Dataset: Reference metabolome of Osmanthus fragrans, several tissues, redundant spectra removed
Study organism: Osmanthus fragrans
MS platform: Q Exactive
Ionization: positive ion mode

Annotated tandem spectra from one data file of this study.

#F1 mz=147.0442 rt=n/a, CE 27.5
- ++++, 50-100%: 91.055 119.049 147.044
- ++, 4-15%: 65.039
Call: The ion is C9H7O2+. Confidence 1.00.

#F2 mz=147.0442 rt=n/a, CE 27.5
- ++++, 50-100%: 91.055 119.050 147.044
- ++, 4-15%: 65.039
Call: Assigned ions: 119.050 C8H7O+, 91.055 C7H7+, 65.039 C5H5+. The ion is C9H7O2+. Confidence 1.00.

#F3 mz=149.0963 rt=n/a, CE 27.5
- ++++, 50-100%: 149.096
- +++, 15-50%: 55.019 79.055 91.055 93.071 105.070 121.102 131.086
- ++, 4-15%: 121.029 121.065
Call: The ion is C10H13O+. Confidence 1.00.

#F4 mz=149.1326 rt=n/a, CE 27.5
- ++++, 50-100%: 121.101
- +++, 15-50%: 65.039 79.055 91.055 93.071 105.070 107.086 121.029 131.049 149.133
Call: Fragments: 121.101 C9H13+, 107.086 C8H11+, 105.070 C8H9+, 93.071 C7H9+, 91.055 C7H7+, 65.039 C5H5+. The ion is C11H17+. Confidence 1.00.

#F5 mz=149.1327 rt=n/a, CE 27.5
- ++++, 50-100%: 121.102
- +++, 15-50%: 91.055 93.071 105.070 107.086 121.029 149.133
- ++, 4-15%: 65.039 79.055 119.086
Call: The ion is C11H17+. Confidence 1.00.

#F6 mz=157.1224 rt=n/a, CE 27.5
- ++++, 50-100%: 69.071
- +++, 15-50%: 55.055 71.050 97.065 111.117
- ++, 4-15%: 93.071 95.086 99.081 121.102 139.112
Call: C9H17O2+; most likely C9H16O2 as [M+H]+. No structure assigned. Confidence 0.95.
Possible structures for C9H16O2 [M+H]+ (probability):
5% Delta-nonalactone, CCCCC1CCCC(=O)O1
4% 5-butan-2-yl-3-methyloxolan-2-one, CCC(C)C1CC(C)C(=O)O1
4% 3-methyl-6-propyloxan-2-one, CCCC1CCC(C)C(=O)O1
4% 7-ethyl-3-methyloxepan-2-one, CCC1CCCC(C)C(=O)O1
83% something else

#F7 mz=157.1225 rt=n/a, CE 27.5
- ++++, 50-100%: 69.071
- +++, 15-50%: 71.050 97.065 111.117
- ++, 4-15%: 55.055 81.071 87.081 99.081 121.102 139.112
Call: C9H17O2+; most likely C9H16O2 as [M+H]+. No structure assigned. Likely class: Lactones. Confidence 0.96.
Possible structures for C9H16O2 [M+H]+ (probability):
5% Delta-nonalactone, CCCCC1CCCC(=O)O1
4% 5-butan-2-yl-3-methyloxolan-2-one, CCC(C)C1CC(C)C(=O)O1
4% 3-methyl-6-propyloxan-2-one, CCCC1CCC(C)C(=O)O1
4% 7-ethyl-3-methyloxepan-2-one, CCC1CCCC(C)C(=O)O1
83% something else

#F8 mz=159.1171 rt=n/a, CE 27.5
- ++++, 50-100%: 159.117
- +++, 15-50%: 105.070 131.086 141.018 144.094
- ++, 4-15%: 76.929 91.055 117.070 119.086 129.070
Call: Main product ions: 131.086 C10H11+, 117.070 C9H9+, 105.070 C8H9+. The ion is C12H15+. Confidence 0.99.

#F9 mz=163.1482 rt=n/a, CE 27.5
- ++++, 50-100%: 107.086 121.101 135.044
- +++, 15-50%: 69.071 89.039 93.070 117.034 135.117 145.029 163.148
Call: The ion is C12H19+. Confidence 1.00.

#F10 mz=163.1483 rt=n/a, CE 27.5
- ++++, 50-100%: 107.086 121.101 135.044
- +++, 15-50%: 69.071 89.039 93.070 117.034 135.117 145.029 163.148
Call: Assigned ions: 121.101 C9H13+, 107.086 C8H11+. The ion is C12H19+. Confidence 1.00.

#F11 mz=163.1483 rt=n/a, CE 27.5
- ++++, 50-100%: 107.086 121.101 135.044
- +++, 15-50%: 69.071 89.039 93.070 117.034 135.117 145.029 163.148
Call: The ion is C12H19+. Confidence 1.00.

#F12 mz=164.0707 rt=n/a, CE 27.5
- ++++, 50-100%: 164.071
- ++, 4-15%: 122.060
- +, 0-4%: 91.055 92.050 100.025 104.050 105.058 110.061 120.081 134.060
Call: Fragment formulas: 134.060 C8H8NO+, 122.060 C7H8NO+, 120.081 C8H10N+, 104.050 C7H6N+, 92.050 C6H6N+, 91.055 C7H7+. The ion is C9H10NO2+. Confidence 0.99.

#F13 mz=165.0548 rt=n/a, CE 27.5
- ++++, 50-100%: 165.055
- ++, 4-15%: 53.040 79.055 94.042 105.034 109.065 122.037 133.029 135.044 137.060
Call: Fragment formulas: 137.060 C8H9O2+, 133.029 C8H5O2+, 109.065 C7H9O+, 105.034 C7H5O+, 79.055 C6H7+, 53.040 C4H5+. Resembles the [M+H]+ spectrum of 5,7-Dimethoxyphthalide (COc1cc2c(c(OC)c1)C(=O)OC2, m/z 195.0652); the precursor differs by -CH2O. (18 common, 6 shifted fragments) Ion C9H9O3+, neutral C9H8O3. Treat the relationship as a lead only.

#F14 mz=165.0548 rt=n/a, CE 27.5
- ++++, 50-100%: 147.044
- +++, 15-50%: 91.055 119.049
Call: Fragments: 147.044 C9H7O2+, 119.049 C8H7O+, 91.055 C7H7+. C9H8O3, seen as [M+H]+. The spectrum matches p-coumaric acid, O=C(O)C=Cc1ccc(O)cc1 (MSI level 2). Could also be 3-hydroxycinnamic acid (O=C(O)C=Cc1cccc(O)c1).

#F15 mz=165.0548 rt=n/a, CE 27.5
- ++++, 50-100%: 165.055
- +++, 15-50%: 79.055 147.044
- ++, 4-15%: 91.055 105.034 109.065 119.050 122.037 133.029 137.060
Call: Fragments: 147.044 C9H7O2+, 137.060 C8H9O2+, 133.029 C8H5O2+, 105.034 C7H5O+, 91.055 C7H7+, 79.055 C6H7+. The ion is C9H9O3+. Confidence 1.00.

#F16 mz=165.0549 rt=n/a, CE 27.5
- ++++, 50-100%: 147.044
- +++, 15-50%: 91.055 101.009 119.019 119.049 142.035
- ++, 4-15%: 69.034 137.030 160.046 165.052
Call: The ion is C9H9O3+. Likely class: Cinnamic acids and derivatives. Confidence 1.00.

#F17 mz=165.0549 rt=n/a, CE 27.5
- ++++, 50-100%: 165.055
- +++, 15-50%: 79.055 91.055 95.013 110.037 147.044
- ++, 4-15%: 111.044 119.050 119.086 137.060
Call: The ion is C9H9O3+. Confidence 0.99.

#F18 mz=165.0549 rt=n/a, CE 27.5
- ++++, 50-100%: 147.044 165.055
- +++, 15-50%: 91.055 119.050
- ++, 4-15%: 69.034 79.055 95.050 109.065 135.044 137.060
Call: The precursor loses H2O (water) to 147.044, CH2O2 (formic acid (or H2O + CO)) to 119.050. Marker ions: 147.044 coumaroyl acylium, 91.055 benzyl/tropylium. Formula C9H8O3, ion [M+H]+. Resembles p-coumaric acid (O=C(O)C=Cc1ccc(O)cc1) but not peak for peak; possibly an isomer. The isomer 3-hydroxycinnamic acid (O=C(O)C=Cc1cccc(O)c1) fits about as well.

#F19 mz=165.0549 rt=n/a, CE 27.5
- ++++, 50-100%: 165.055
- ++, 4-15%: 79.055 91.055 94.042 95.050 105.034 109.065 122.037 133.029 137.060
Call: Fragment formulas: 137.060 C8H9O2+, 133.029 C8H5O2+, 105.034 C7H5O+, 79.055 C6H7+. The ion is C9H9O3+. Confidence 1.00.

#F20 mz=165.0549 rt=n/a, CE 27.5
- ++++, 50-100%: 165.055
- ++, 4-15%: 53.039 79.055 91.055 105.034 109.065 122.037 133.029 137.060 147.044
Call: The ion is C9H9O3+. Confidence 1.00.

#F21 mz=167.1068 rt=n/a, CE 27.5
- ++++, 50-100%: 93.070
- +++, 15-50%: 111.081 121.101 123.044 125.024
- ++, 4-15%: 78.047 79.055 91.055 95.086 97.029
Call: C10H15O2+; most likely C10H14O2 as [M+H]+. No structure assigned. Confidence 0.91.
Possible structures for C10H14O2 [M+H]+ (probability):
7% Nepetalactone, CC1=COC(=O)C2C(C)CCC12
7% 3-propan-2-ylidene-5-prop-1-en-2-yloxolan-2-one, C=C(C)C1CC(=C(C)C)C(=O)O1
4% Mintlactone, CC1=C2CCC(C)CC2OC1=O
4% 2,4-dimethyl-3-(2-methylprop-1-enyl)-2H-furan-5-one, CC(C)=CC1=C(C)C(=O)OC1C
78% something else

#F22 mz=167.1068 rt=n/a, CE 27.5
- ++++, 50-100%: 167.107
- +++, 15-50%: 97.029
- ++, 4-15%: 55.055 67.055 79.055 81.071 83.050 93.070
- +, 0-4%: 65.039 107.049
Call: Main product ions: 97.029 C5H5O2+, 79.055 C6H7+, 67.055 C5H7+. The ion is C10H15O2+. Confidence 1.00.
Possible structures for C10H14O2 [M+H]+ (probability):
25% 6-Pentyl-2H-pyran-2-one, CCCCCc1cccc(=O)o1
75% something else

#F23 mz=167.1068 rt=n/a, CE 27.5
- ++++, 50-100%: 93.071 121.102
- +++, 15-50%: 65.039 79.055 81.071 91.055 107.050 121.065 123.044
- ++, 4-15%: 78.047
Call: C10H15O2+; most likely C10H14O2 as [M+H]+. No structure assigned. Confidence 0.91.
Possible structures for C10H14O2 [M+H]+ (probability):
7% Nepetalactone, CC1=COC(=O)C2C(C)CCC12
7% 3-propan-2-ylidene-5-prop-1-en-2-yloxolan-2-one, C=C(C)C1CC(=C(C)C)C(=O)O1
4% Mintlactone, CC1=C2CCC(C)CC2OC1=O
4% 2,4-dimethyl-3-(2-methylprop-1-enyl)-2H-furan-5-one, CC(C)=CC1=C(C)C(=O)OC1C
78% something else

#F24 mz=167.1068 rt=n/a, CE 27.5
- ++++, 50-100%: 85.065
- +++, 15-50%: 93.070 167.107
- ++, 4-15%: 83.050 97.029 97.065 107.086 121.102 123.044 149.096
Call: The ion is C10H15O2+. Confidence 1.00.

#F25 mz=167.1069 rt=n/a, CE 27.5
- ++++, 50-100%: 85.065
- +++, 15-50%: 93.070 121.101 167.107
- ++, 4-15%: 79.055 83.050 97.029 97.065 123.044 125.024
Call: Peaks explained: 121.101 C9H13+, 97.029 C5H5O2+, 93.070 C7H9+, 85.065 C5H9O+. The ion is C10H15O2+. Confidence 1.00.

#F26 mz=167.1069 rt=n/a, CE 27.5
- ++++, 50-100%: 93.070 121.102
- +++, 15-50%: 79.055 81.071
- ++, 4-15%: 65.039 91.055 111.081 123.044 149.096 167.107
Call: C10H15O2+; most likely C10H14O2 as [M+H]+. No structure assigned. Confidence 0.93.
Possible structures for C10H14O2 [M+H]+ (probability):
7% Nepetalactone, CC1=COC(=O)C2C(C)CCC12
7% 3-propan-2-ylidene-5-prop-1-en-2-yloxolan-2-one, C=C(C)C1CC(=C(C)C)C(=O)O1
4% Mintlactone, CC1=C2CCC(C)CC2OC1=O
4% 2,4-dimethyl-3-(2-methylprop-1-enyl)-2H-furan-5-one, CC(C)=CC1=C(C)C(=O)OC1C
78% something else

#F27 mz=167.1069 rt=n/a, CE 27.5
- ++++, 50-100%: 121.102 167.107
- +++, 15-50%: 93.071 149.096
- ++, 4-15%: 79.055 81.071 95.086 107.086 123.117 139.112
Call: C10H15O2+; most likely C10H14O2 as [M+H]+. No structure assigned. Confidence 0.94.
Possible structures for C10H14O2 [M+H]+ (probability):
7% Nepetalactone, CC1=COC(=O)C2C(C)CCC12
7% 3-propan-2-ylidene-5-prop-1-en-2-yloxolan-2-one, C=C(C)C1CC(=C(C)C)C(=O)O1
4% Mintlactone, CC1=C2CCC(C)CC2OC1=O
4% 2,4-dimethyl-3-(2-methylprop-1-enyl)-2H-furan-5-one, CC(C)=CC1=C(C)C(=O)OC1C
78% something else

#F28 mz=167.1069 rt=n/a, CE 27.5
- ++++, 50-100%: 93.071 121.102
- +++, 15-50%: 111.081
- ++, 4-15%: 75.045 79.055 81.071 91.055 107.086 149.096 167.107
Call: C10H15O2+; most likely C10H14O2 as [M+H]+. No structure assigned. Confidence 0.93.
Possible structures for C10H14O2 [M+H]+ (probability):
7% Nepetalactone, CC1=COC(=O)C2C(C)CCC12
7% 3-propan-2-ylidene-5-prop-1-en-2-yloxolan-2-one, C=C(C)C1CC(=C(C)C)C(=O)O1
4% Mintlactone, CC1=C2CCC(C)CC2OC1=O
4% 2,4-dimethyl-3-(2-methylprop-1-enyl)-2H-furan-5-one, CC(C)=CC1=C(C)C(=O)OC1C
78% something else

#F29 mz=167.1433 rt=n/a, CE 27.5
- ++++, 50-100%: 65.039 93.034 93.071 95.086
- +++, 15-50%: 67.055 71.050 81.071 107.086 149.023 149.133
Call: C11H19O+; most likely C11H18O as [M+H]+. No structure assigned. Confidence 0.94.
Possible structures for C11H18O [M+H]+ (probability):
25% 2-(4-methylcyclohex-3-en-1-yl)but-3-en-2-ol, C=CC(C)(O)C1CC=C(C)CC1
5% Nopol, CC1(C)C2CC=C(CCO)C1C2
70% something else

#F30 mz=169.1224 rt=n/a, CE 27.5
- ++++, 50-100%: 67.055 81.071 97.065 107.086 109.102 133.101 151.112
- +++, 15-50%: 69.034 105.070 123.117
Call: Fragments: 109.102 C8H13+, 81.071 C6H9+. The ion is C10H17O2+. Confidence 1.00.

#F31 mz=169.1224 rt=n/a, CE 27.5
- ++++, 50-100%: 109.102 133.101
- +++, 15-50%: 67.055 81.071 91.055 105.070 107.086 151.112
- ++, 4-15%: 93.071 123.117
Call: C10H17O2+; most likely C10H16O2 as [M+H]+. No structure assigned. Likely class: Lactones. Confidence 0.93.

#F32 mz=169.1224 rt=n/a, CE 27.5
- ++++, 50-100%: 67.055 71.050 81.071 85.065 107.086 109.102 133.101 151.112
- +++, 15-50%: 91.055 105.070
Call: The ion is C10H17O2+. Confidence 1.00.

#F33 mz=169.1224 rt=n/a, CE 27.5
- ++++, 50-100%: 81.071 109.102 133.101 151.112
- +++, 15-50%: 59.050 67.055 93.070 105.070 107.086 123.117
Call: Peaks explained: 133.101 C10H13+, 109.102 C8H13+, 81.071 C6H9+. The ion is C10H17O2+. Likely class: Lactones. Confidence 1.00.

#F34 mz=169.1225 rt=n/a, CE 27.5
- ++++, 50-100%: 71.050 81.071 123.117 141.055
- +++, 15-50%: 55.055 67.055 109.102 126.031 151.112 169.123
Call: C10H17O2+; most likely C10H16O2 as [M+H]+. No structure assigned. Confidence 0.95.

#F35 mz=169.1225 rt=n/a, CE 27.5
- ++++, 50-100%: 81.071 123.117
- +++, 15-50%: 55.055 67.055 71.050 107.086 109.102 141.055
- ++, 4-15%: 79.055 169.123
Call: Assigned ions: 123.117 C9H15+, 109.102 C8H13+, 81.071 C6H9+, 71.050 C4H7O+. C10H17O2+; most likely C10H16O2 as [M+H]+. No structure assigned. Confidence 0.95.

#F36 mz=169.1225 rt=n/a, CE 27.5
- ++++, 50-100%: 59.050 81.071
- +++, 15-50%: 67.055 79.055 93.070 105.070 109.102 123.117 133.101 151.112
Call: Assigned ions: 109.102 C8H13+, 93.070 C7H9+, 81.071 C6H9+, 59.050 C3H7O+. C10H17O2+; most likely C10H16O2 as [M+H]+. No structure assigned. Confidence 0.93.

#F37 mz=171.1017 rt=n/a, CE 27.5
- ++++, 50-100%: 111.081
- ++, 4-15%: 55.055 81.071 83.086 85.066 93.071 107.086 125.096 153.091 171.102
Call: Peaks explained: 153.091 C9H13O2+, 111.081 C7H11O+, 107.086 C8H11+, 85.066 C5H9O+, 81.071 C6H9+, 55.055 C4H7+. C9H15O3+; most likely C9H14O3 as [M+H]+. No structure assigned. Confidence 0.93.

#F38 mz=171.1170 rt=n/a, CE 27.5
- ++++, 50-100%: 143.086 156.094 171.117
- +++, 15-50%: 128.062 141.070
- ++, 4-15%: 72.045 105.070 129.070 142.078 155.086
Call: The ion is C13H15+. Confidence 0.98.
